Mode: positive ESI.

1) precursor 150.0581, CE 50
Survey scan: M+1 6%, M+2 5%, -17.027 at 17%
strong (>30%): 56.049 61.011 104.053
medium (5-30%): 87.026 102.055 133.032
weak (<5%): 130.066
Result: [M+H]+, C5H11NO2S, CSCCC(N)C(=O)O, Methionine [level 2]. Belongs to Carboxylic acids and derivatives. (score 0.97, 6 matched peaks). Retention time: 1138 s.

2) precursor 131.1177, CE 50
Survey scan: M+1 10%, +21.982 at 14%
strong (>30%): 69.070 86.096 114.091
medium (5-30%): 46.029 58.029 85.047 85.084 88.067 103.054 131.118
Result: Likely formula C6H14N2O ([M+H]+, ion C6H15N2O+). Likely class: Carboxylic acids and derivatives. Retention time: 1139 s.
Ranked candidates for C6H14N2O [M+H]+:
- 45% N-(5-aminopentyl)formamide, NCCCCCNC=O
- 55% not listed

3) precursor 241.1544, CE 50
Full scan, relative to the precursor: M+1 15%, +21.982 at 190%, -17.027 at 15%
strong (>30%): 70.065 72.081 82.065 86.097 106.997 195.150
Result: The ion is C12H21N2O3+. Likely class: Carboxylic acids and derivatives. Retention time: 1138 s.

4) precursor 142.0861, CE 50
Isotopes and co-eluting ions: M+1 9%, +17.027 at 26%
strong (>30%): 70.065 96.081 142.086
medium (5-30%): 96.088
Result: The ion is C7H12NO2+. Retention time: 1138 s.

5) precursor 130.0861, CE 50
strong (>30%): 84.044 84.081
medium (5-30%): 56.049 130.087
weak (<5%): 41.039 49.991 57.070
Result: Likely formula C6H11NO2 ([M+H]+, ion C6H12NO2+). Likely class: Carboxylic acids and derivatives. Retention time: 1139 s.
Ranked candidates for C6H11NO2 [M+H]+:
- 35% Pipecolic acid, O=C(O)C1CCCCN1
- 65% not listed

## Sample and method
Organism: Escherichia coli
MS platform: Thermo Orbitrap Exploris 240
Sample metadata: material: culture supernatant; dose: 4x MIC; strain: clinical isolate; time: 4 h
Title: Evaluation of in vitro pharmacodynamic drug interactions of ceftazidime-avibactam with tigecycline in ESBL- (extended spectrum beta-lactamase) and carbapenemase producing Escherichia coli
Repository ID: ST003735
